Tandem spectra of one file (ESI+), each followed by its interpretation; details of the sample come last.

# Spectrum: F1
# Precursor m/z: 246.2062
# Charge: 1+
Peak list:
59.0488 [39] <C3H7O+>
123.1163 [3]
128.1063 [3]
142.1223 [95] <C8H16NO+>
146.1171 [7] <C7H16NO2+>
158.1536 [15] <C9H20NO+ (C4H8O2 lost)>
246.2058 [100] <C13H28NO3+ (precursor)>
$$$$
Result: Composition C13H28NO3+; not identified further. RT = 278 s

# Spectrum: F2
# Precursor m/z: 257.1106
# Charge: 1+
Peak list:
73.0645 [13] <C4H9O+>
83.0212 [100]
127.0111 [49] <C2H4N2NaO3+>
131.1058 [4] <C7H15O2+>
153.0885 [36] <C7H14NaO2+>
171.0989 [31] <C7H16NaO3+ (C2H2N2O2 lost)>
211.1142 [5]
214.1051 [7] <C8H17NNaO4+ (HNCO lost)>
239.1091 [5]
240.0831 [7] <C9H15NNaO5+ (NH3 lost)>
257.1096 [48] <C9H18N2NaO5+ (precursor)>
$$$$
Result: Likely formula C9H18N2O5 ([M+Na]+, ion C9H18N2NaO5+). RT = 342 s

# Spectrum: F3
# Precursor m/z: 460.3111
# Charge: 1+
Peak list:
71.8883 [3]
87.0439 [5] <C4H7O2+>
89.0593 [100] <C4H9O2+>
107.0701 [5] <C4H11O3+>
133.0856 [75] <C6H13O3+>
177.1119 [13] <C8H17O4+>
341.1716 [3]
$$$$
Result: Likely formula C20H42O10 ([M+NH4]+, ion C20H46NO10+). Class: Organooxygen compounds. RT = 340 s.
Candidates for C20H42O10 [M+NH4]+, with the chance of each: OCCOCCOCCOCCOCCCCOCCOCCOCCOCCO, p=0.48 | PEG-10EO, CCOCCOCCOCCOCCOCCOCCOCCOCCOCCO, p=0.08 | something else, p=0.44

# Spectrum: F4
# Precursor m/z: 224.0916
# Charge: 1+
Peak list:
150.0911 [84] <C9H12NO+ (C2H2O3 lost)>
163.0624 [4]
178.0859 [100] <C10H12NO2+ (CH2O2 lost)>
180.1016 [6] <C10H14NO2+ (CO2 lost)>
192.1016 [22]
206.0807 [11] <C11H12NO3+ (H2O lost)>
224.0909 [26] <C11H14NO4+ (precursor)>
$$$$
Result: Likely formula C11H13NO4 ([M+H]+, ion C11H14NO4+). RT = 363 s

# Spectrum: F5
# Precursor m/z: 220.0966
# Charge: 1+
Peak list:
132.0442 [2]
146.0961 [3] <C10H12N+ (C2H2O3 lost)>
150.0910 [2] <C9H12NO+ (C3H2O2 lost)>
160.0750 [2] <C10H10NO+ (C2H4O2 lost)>
164.1071 [2] <C10H14NO+ (C2O2 lost)>
174.0911 [6] <C11H12NO+ (CH2O2 lost)>
176.0700 [2]
177.0779 [2]
178.0862 [3] <C10H12NO2+ (C2H2O lost)>
178.1230 [2]
188.1065 [3]
190.0860 [3] <C11H12NO2+ (CH2O lost)>
192.1017 [44] <C11H14NO2+ (CO lost)>
202.0860 [4] <C12H12NO2+ (H2O lost)>
205.0730 [3]
220.0966 [100] <C12H14NO3+ (precursor)>
$$$$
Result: Composition C12H14NO3+; not identified further. RT = 258 s

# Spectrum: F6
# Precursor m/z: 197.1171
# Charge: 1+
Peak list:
93.0695 [4] <C7H9+>
107.0852 [21] <C8H11+ (C3H6O3 lost)>
133.1009 [23] <C10H13+ (CH2O2 + H2O lost)>
135.1166 [41] <C10H15+ (CH2O3 lost)>
137.0959 [3] <C9H13O+ (C2H4O2 lost)>
151.1116 [5] <C10H15O+ (CH2O2 lost)>
161.0959 [26] <C11H13O+ (2 H2O lost)>
179.1064 [100] <C11H15O2+ (H2O lost)>
197.1170 [75] <C11H17O3+ (precursor)>
$$$$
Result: [M+H]+, C11H16O3, CC1(C)CC(O)CC2(C)OC(=O)C=C12, Loliolide [level 2]. Belongs to Organoheterocyclic compounds > Benzofurans. RT = 362 s

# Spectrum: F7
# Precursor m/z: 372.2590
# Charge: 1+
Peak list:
61.0922 [3]
89.0594 [100] <C4H9O2+>
107.0697 [9] <C4H11O3+>
133.0857 [82] <C6H13O3+>
136.9039 [4]
144.0000 [3]
146.0656 [4]
157.0835 [5]
177.1115 [17] <C8H17O4+>
256.1686 [3]
270.2360 [4]
285.9540 [4]
306.2313 [4]
314.3635 [3]
340.3281 [4]
$$$$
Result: Likely formula C16H34O8 ([M+NH4]+, ion C16H38NO8+). RT = 257 s.
Candidates for C16H34O8 [M+NH4]+, with the chance of each: CCOCCOCCOCCOCCOCCOCCOCCO, p=0.30 | something else, p=0.70

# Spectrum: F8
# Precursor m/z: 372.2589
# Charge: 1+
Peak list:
56.9018 [4]
57.9190 [3]
65.9961 [4]
66.0784 [3]
79.9513 [4]
89.0595 [100] <C4H9O2+>
90.8703 [4]
107.0699 [6] <C4H11O3+>
133.0859 [85] <C6H13O3+>
139.0832 [4]
156.0023 [4]
177.1121 [15] <C8H17O4+>
185.0145 [4]
188.1005 [4]
191.9401 [4]
195.0413 [4]
303.0696 [4]
$$$$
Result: Likely formula C16H34O8 ([M+NH4]+, ion C16H38NO8+). Class: Organooxygen compounds. RT = 258 s.
Candidates for C16H34O8 [M+NH4]+, with the chance of each: CCOCCOCCOCCOCCOCCOCCOCCO, p=0.30 | something else, p=0.70

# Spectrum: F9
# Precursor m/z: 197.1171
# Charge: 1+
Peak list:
93.0695 [6] <C7H9+>
107.0852 [21] <C8H11+ (C3H6O3 lost)>
133.1009 [25] <C10H13+ (CH2O2 + H2O lost)>
135.1166 [43] <C10H15+ (CH2O3 lost)>
137.0961 [4] <C9H13O+ (C2H4O2 lost)>
151.1115 [6] <C10H15O+ (CH2O2 lost)>
161.0959 [27] <C11H13O+ (2 H2O lost)>
179.1064 [100] <C11H15O2+ (H2O lost)>
197.1169 [76] <C11H17O3+ (precursor)>
$$$$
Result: Level 2: Loliolide | C11H16O3 | [M+H]+ | CC1(C)CC(O)CC2(C)OC(=O)C=C12. Belongs to Organoheterocyclic compounds / Benzofurans. RT = 361 s

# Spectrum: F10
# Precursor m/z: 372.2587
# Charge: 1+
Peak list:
54.9706 [5]
81.8916 [6]
87.0438 [5] <C4H7O2+>
87.0877 [6]
89.0593 [100] <C4H9O2+>
107.0705 [6] <C4H11O3+>
125.8728 [6]
133.0856 [88] <C6H13O3+>
168.8818 [5]
177.1118 [17] <C8H17O4+>
202.1130 [5]
246.9830 [5]
258.0718 [5]
340.0709 [6]
$$$$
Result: Likely formula C16H34O8 ([M+NH4]+, ion C16H38NO8+). Class: Organooxygen compounds. RT = 249 s.
Candidates for C16H34O8 [M+NH4]+, with the chance of each: CCOCCOCCOCCOCCOCCOCCOCCO, p=0.30 | something else, p=0.70

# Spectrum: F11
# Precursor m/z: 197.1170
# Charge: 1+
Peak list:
93.0697 [5] <C7H9+>
107.0853 [20] <C8H11+ (C3H6O3 lost)>
133.1011 [23] <C10H13+ (CH2O2 + H2O lost)>
135.1167 [40] <C10H15+ (CH2O3 lost)>
137.0960 [3] <C9H13O+ (C2H4O2 lost)>
151.1117 [5] <C10H15O+ (CH2O2 lost)>
161.0960 [25] <C11H13O+ (2 H2O lost)>
179.1066 [100] <C11H15O2+ (H2O lost)>
197.1172 [72] <C11H17O3+ (precursor)>
$$$$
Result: Loliolide, C11H16O3, [M+H]+, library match (level 2). SMILES CC1(C)CC(O)CC2(C)OC(=O)C=C12. Compound class: Organoheterocyclic compounds / Benzofurans. RT = 370 s

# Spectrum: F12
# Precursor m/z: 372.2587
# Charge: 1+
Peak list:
87.0436 [4] <C4H7O2+>
89.0594 [100] <C4H9O2+>
103.0382 [9] <C4H7O3+>
107.0697 [7] <C4H11O3+>
133.0857 [90] <C6H13O3+>
177.1125 [13] <C8H17O4+>
327.2004 [4]
$$$$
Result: Likely formula C16H34O8 ([M+NH4]+, ion C16H38NO8+). RT = 267 s.
Candidates for C16H34O8 [M+NH4]+, with the chance of each: CCOCCOCCOCCOCCOCCOCCOCCO, p=0.12 | something else, p=0.88

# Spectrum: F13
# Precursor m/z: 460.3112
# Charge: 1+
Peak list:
87.0438 [7] <C4H7O2+>
89.0593 [100] <C4H9O2+>
107.0699 [9] <C4H11O3+>
133.0856 [83] <C6H13O3+>
177.1116 [11] <C8H17O4+>
$$$$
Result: Likely formula C20H42O10 ([M+NH4]+, ion C20H46NO10+). Class: Organooxygen compounds. RT = 339 s.
Candidates for C20H42O10 [M+NH4]+, with the chance of each: OCCOCCOCCOCCOCCCCOCCOCCOCCOCCO, p=0.48 | PEG-10EO, CCOCCOCCOCCOCCOCCOCCOCCOCCOCCO, p=0.08 | something else, p=0.44

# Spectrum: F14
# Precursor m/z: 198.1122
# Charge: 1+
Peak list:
91.0539 [6] <C7H7+>
109.1008 [20] <C8H13+ (C2H3NO3 lost)>
135.0802 [10] <C9H11O+ (CH5NO2 lost)>
137.0958 [4] <C9H13O+ (CH3NO2 lost)>
152.1068 [11] <C9H14NO+ (CH2O2 lost)>
163.0751 [13] <C10H11O2+ (H2O + NH3 lost)>
170.0958 [3]
179.9938 [3]
180.1015 [100] <C10H14NO2+ (H2O lost)>
$$$$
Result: Likely formula C10H15NO3 ([M+H]+, ion C10H16NO3+). RT = 347 s

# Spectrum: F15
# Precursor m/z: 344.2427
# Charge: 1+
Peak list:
81.0695 [3]
101.0228 [4] <C4H5O3+>
102.0909 [100] <C5H12NO+>
119.0335 [4] <C4H7O4+>
123.1164 [26] <C9H15+>
128.1065 [6] <C7H14NO+>
184.1688 [4]
344.2424 [27] <C18H34NO5+ (precursor)>
$$$$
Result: Likely formula C18H33NO5 ([M+H]+, ion C18H34NO5+). Class: Fatty Acyls. RT = 347 s.
Candidates for C18H33NO5 [M+H]+, with the chance of each: CCCOC(=O)CCC(=O)OC1CC(C)(C)N(CCO)C(C)(C)C1 (in silico), p=0.07 | CC(C)OC(=O)CCC(=O)OC1CC(C)(C)N(CCO)C(C)(C)C1 (in silico), p=0.04 | something else, p=0.89

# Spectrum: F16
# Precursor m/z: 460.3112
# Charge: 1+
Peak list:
87.0438 [8] <C4H7O2+>
89.0594 [100] <C4H9O2+>
107.0698 [7] <C4H11O3+>
133.0856 [77] <C6H13O3+>
173.9947 [3]
177.1115 [11] <C8H17O4+>
179.0652 [3]
182.7970 [3]
191.0560 [3]
315.6895 [3]
392.7590 [3]
$$$$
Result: Likely formula C20H42O10 ([M+NH4]+, ion C20H46NO10+). Class: Organooxygen compounds. RT = 331 s.
Candidates for C20H42O10 [M+NH4]+, with the chance of each: OCCOCCOCCOCCOCCCCOCCOCCOCCOCCO, p=0.48 | PEG-10EO, CCOCCOCCOCCOCCOCCOCCOCCOCCOCCO, p=0.08 | something else, p=0.44

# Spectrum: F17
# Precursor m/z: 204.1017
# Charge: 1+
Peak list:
176.1067 [93] <C11H14NO+ (CO lost)>
189.0781 [83] <C11H11NO2+•>
204.1015 [100] <C12H14NO2+ (precursor)>
$$$$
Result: Composition C12H14NO2+; not identified further. RT = 350 s

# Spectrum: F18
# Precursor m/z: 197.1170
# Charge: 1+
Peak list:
93.0695 [4] <C7H9+>
107.0852 [21] <C8H11+ (C3H6O3 lost)>
133.1009 [23] <C10H13+ (CH2O2 + H2O lost)>
135.1166 [41] <C10H15+ (CH2O3 lost)>
137.0958 [3] <C9H13O+ (C2H4O2 lost)>
151.1115 [5] <C10H15O+ (CH2O2 lost)>
161.0958 [24] <C11H13O+ (2 H2O lost)>
179.1064 [100] <C11H15O2+ (H2O lost)>
197.1169 [70] <C11H17O3+ (precursor)>
$$$$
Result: Neutral formula C11H16O3 ([M+H]+); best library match Loliolide, SMILES CC1(C)CC(O)CC2(C)OC(=O)C=C12. Belongs to Organoheterocyclic compounds / Benzofurans. RT = 371 s

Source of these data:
MS platform: Q Exactive
Run details: run type: blank
Study: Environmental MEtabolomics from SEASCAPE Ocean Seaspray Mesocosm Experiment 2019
